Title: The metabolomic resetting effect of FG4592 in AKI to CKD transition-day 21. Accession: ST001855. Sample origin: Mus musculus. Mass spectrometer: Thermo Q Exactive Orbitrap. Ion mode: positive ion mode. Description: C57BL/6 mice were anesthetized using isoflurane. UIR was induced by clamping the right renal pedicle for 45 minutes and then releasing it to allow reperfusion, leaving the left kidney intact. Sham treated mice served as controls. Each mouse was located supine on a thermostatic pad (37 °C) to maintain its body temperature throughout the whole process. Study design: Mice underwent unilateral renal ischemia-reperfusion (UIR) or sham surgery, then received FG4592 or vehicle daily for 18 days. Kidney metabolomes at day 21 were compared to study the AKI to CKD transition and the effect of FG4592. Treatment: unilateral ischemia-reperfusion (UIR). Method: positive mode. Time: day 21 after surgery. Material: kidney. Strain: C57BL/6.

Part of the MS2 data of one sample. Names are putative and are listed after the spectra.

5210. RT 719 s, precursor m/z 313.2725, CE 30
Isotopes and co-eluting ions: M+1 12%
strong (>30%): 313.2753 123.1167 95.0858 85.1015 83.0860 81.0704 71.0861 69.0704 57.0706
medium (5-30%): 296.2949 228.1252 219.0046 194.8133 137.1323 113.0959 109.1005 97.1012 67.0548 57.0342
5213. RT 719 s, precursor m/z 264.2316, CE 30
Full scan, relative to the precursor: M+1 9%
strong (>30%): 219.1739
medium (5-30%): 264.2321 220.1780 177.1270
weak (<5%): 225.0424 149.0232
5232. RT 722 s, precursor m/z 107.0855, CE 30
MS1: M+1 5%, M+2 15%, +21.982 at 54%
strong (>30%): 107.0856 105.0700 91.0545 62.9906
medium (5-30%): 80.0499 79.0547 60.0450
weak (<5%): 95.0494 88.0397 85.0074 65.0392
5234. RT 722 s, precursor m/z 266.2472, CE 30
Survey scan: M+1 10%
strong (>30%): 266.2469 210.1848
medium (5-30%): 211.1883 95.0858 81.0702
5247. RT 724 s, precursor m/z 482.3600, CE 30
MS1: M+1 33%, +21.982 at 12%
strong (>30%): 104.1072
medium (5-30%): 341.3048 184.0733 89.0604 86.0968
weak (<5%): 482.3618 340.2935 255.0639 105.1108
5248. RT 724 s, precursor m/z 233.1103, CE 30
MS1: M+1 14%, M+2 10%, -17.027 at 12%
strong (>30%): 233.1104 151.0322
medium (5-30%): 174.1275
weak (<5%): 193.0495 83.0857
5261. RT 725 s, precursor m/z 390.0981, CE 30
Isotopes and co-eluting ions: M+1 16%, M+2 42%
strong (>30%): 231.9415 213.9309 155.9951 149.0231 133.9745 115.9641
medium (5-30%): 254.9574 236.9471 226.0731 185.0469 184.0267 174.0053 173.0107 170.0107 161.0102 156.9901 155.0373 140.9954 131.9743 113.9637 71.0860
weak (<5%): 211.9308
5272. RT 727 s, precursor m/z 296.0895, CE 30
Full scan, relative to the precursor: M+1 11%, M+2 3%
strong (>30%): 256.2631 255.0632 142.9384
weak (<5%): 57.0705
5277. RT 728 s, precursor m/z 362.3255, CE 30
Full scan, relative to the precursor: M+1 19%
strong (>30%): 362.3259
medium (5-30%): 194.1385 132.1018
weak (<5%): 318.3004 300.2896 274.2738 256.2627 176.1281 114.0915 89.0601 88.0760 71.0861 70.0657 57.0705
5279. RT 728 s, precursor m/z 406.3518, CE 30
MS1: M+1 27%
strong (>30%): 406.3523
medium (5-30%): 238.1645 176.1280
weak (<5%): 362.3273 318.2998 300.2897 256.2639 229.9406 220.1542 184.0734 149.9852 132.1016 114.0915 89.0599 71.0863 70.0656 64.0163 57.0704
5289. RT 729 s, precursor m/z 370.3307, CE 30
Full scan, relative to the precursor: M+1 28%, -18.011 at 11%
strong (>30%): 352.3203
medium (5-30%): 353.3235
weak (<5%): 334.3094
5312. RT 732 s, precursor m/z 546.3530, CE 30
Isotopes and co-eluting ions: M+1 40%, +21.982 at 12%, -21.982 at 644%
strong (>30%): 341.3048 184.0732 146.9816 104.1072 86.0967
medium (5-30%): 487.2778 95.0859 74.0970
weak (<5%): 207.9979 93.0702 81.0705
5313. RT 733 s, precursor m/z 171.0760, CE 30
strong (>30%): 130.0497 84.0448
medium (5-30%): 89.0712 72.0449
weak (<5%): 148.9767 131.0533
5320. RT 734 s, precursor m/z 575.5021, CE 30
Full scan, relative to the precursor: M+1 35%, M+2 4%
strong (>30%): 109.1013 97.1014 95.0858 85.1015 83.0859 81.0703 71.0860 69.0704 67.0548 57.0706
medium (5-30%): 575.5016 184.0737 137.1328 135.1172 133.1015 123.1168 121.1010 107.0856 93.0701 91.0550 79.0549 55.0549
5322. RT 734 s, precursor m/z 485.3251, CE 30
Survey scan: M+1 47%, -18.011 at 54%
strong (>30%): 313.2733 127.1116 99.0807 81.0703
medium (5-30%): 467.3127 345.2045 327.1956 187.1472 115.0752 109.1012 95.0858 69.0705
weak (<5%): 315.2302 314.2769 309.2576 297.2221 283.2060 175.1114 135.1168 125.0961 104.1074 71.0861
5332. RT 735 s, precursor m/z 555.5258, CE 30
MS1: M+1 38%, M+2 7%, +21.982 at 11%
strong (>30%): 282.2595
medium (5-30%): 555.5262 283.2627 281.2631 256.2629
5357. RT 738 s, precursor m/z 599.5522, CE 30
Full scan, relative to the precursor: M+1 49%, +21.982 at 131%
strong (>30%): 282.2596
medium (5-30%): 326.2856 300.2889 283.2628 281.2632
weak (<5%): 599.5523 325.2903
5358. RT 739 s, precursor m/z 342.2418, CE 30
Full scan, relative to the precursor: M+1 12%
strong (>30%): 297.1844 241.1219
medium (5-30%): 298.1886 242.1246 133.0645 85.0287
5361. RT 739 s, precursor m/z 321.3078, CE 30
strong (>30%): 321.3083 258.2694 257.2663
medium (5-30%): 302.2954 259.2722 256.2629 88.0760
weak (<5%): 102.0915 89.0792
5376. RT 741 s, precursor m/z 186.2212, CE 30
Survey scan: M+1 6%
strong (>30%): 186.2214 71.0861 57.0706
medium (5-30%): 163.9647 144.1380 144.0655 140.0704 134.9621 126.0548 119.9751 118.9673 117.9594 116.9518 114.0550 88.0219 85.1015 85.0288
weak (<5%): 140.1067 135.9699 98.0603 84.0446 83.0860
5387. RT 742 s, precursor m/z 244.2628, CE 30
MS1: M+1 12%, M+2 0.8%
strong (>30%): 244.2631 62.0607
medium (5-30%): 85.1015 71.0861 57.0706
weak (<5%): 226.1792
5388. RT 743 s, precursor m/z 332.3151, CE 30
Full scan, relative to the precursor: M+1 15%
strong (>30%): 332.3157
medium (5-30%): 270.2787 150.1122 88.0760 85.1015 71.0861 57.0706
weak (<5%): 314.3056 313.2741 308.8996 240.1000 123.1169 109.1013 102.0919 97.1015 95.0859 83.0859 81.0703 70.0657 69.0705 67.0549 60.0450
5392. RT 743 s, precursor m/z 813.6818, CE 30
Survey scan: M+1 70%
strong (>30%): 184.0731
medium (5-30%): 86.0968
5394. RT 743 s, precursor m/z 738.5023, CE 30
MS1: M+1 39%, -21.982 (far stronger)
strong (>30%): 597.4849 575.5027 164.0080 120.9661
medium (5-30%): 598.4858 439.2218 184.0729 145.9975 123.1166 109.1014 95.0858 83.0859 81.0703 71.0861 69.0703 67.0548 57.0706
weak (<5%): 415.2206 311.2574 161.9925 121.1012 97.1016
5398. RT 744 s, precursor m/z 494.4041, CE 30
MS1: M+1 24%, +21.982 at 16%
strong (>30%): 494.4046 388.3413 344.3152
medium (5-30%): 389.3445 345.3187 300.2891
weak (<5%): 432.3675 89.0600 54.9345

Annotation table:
5210 (313.2725): Lipid MG 16:0 (C19H38O4, [M+H-H2O]+); chains and positions are not fixed.
Assigned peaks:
  57.0342: C3H5O+
  57.0706: C4H9+
  67.0548: C5H7+
  69.0704: C5H9+
  71.0861: C5H11+
  81.0704: C6H9+
  83.0860: C6H11+
  85.1015: C6H13+
  95.0858: C7H11+
  97.1012: C7H13+
  109.1005: C8H13+
  113.0959: C7H13O+
  123.1167: C9H15+
  137.1323: C10H17+
  313.2753: precursor
5213 (264.2316): Ion formula C17H30NO+; adduct and structure open. Class: Benzene and substituted derivatives.
Assigned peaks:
  177.1270: C12H17O+ (loss of C5H13N)
  219.1739: C15H23O+ (loss of C2H7N)
  264.2321: precursor
5232 (107.0855): Ion formula C8H11+; adduct and structure open.
Assigned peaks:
  65.0392: C5H5+ (loss of C3H6)
  79.0547: C6H7+ (loss of C2H4)
  91.0545: C7H7+ (loss of CH4)
  107.0856: precursor
5234 (266.2472): Ion formula C17H32NO+; adduct and structure open.
Assigned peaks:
  81.0702: C6H9+
  95.0858: C7H11+
  210.1848: C13H24NO+ (loss of C4H8)
  266.2469: precursor
5247 (482.3600): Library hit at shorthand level: LPC O-16:0 | C24H52NO6P | [M+H]+. The spectrum gives chain length, not branching or attachment site. Compound class: ether lysophosphatidylcholine.
Assigned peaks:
  86.0968: C5H12N+
  104.1072: C5H14NO+
  184.0733: C5H15NO4P+
  482.3618: precursor
5248 (233.1103): Ion C13H17N2S+, likely [M+H]+ of C13H16N2S; structure open.
Ranked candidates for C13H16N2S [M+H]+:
  N-Cyclohexyl-1,3-benzothiazol-2-amine, c1ccc2sc(NC3CCCCC3)nc2c1 (30%)
  other (70%)
Assigned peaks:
  83.0857: C6H11+
  151.0322: C7H7N2S+ (loss of C6H10)
  174.1275: C12H16N+ (loss of CHNS)
  233.1104: precursor
5261 (390.0981): No annotation.
5272 (296.0895): No confident match or formula.
5277 (362.3255): Ion formula C20H44NO4+; adduct and structure open. Class: Organooxygen compounds.
Assigned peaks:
  57.0705: C4H9+
  70.0657: C4H8N+
  71.0861: C5H11+
  88.0760: C4H10NO+
  114.0915: C6H12NO+
  132.1018: C6H14NO2+
  176.1281: C8H18NO3+
  194.1385: C8H20NO4+
  274.2738: C16H36NO2+ (loss of C4H8O2)
  300.2896: C18H38NO2+ (loss of C2H6O2)
  318.3004: C18H40NO3+ (loss of C2H4O)
  362.3259: precursor
5279 (406.3518): Ion formula C22H48NO5+; adduct and structure open. Class: Organonitrogen compounds.
Assigned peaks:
  57.0704: C4H9+
  70.0656: C4H8N+
  71.0863: C5H11+
  114.0915: C6H12NO+
  132.1016: C6H14NO2+
  176.1280: C8H18NO3+
  220.1542: C10H22NO4+
  238.1645: C10H24NO5+
  256.2639: C16H34NO+
  300.2897: C18H38NO2+
  318.2998: C18H40NO3+ (loss of C4H8O2)
  362.3273: C20H44NO4+ (loss of C2H4O)
  406.3523: precursor
5289 (370.3307): Ion formula C22H44NO3+; adduct and structure open.
Assigned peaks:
  352.3203: C22H42NO2+ (loss of H2O)
5312 (546.3530): Ion formula C26H54NNaO7P+; adduct and structure open. Class: Glycerophospholipids.
Assigned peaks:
  74.0970: C4H12N+
  86.0967: C5H12N+
  95.0859: C7H11+
  104.1072: C5H14NO+
  146.9816: C2H5NaO4P+
  341.3048: C21H41O3+
5313 (171.0760): Ion formula C7H11N2O3+; adduct and structure open. Class: Carboxylic acids and derivatives.
Ranked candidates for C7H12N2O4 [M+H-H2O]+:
  Aceglutamide, CC(=O)NC(CCC(N)=O)C(=O)O (30%)
  other (70%)
Assigned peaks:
  72.0449: C3H6NO+ (loss of C4H5NO2)
  84.0448: C4H6NO+ (loss of C3H5NO2)
  89.0712: C3H9N2O+ (loss of C4H2O2)
  130.0497: C5H8NO3+ (loss of C2H3N)
5320 (575.5021): Ion C37H67O4+, likely [M+H-H2O]+ of C37H68O5; structure open. Class: Glycerolipids.
Assigned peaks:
  55.0549: C4H7+
  57.0706: C4H9+
  67.0548: C5H7+
  69.0704: C5H9+
  71.0860: C5H11+
  79.0549: C6H7+
  81.0703: C6H9+
  83.0859: C6H11+
  85.1015: C6H13+
  91.0550: C7H7+
  93.0701: C7H9+
  95.0858: C7H11+
  97.1014: C7H13+
  107.0856: C8H11+
  109.1013: C8H13+
  121.1010: C9H13+
  123.1168: C9H15+
  133.1015: C10H13+
  135.1172: C10H15+
  137.1328: C10H17+
  575.5016: precursor
5322 (485.3251): Ion formula C30H45O5+; adduct and structure open.
Assigned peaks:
  69.0705: C5H9+
  81.0703: C6H9+
  95.0858: C7H11+
  99.0807: C6H11O+
  109.1012: C8H13+
  115.0752: C6H11O2+
  125.0961: C8H13O+
  127.1116: C8H15O+
  313.2733: C19H37O3+
  327.1956: C21H27O3+
5332 (555.5258): Not annotated.
5357 (599.5522): Not annotated.
5358 (342.2418): Level 4: C22H32NO2+.
Assigned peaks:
  85.0287: C4H5O2+
  133.0645: C9H9O+
  241.1219: C16H17O2+
  297.1844: C20H25O2+ (loss of C2H7N)
5361 (321.3078): No annotation.
5376 (186.2212): Ion formula C12H28N+; adduct and structure open. Class: Organonitrogen compounds.
Assigned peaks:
  57.0706: C4H9+
  71.0861: C5H11+
  83.0860: C6H11+
  85.1015: C6H13+
  186.2214: precursor
5387 (244.2628): Ion C15H34NO+, likely [M+H]+ of C15H33NO; structure open.
Ranked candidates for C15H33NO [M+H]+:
  2-(tridecan-2-ylamino)ethanol, CCCCCCCCCCCC(C)NCCO (16%)
  other (84%)
Assigned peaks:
  57.0706: C4H9+
  62.0607: C2H8NO+
  71.0861: C5H11+
  85.1015: C6H13+
  244.2631: precursor
5388 (332.3151): Ion formula C19H42NO3+; adduct and structure open.
Assigned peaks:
  57.0706: C4H9+
  60.0450: C2H6NO+
  67.0549: C5H7+
  69.0705: C5H9+
  70.0657: C4H8N+
  71.0861: C5H11+
  81.0703: C6H9+
  83.0859: C6H11+
  85.1015: C6H13+
  88.0760: C4H10NO+
  95.0859: C7H11+
  97.1015: C7H13+
  102.0919: C5H12NO+
  109.1013: C8H13+
  123.1169: C9H15+
  150.1122: C6H16NO3+
  270.2787: C17H36NO+ (loss of C2H6O2)
  314.3056: C19H40NO2+ (loss of H2O)
  332.3157: precursor
5392 (813.6818): sphingomyelin; SM 42:2;O2; C47H93N2O6P; [M+H]+. Only the total of carbons and double bonds is known.
Assigned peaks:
  86.0968: C5H12N+
  184.0731: C5H15NO4P+
5394 (738.5023): Ion formula C39H74NNaO8P+; adduct and structure open. Class: Glycerophospholipids.
Assigned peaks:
  57.0706: C4H9+
  67.0548: C5H7+
  69.0703: C5H9+
  71.0861: C5H11+
  81.0703: C6H9+
  83.0859: C6H11+
  95.0858: C7H11+
  97.1016: C7H13+
  109.1014: C8H13+
  123.1166: C9H15+
  145.9975: C2H6NNaO3P+
  164.0080: C2H8NNaO4P+
  439.2218: C21H37NaO6P+
  597.4849: C37H66NaO4+
5398 (494.4041): Ion C26H56NO7+, likely [M+H]+ of C26H55NO7; structure open.
Ranked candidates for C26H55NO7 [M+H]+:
  CCCCCCCCCCCCN(CCOCCOCCO)CCOCCOCCOCCO (in silico) (22%)
  other (78%)
Assigned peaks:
  300.2891: C18H38NO2+
  344.3152: C20H42NO3+
  388.3413: C22H46NO4+
  432.3675: C24H50NO5+ (loss of C2H6O2)
  494.4046: precursor
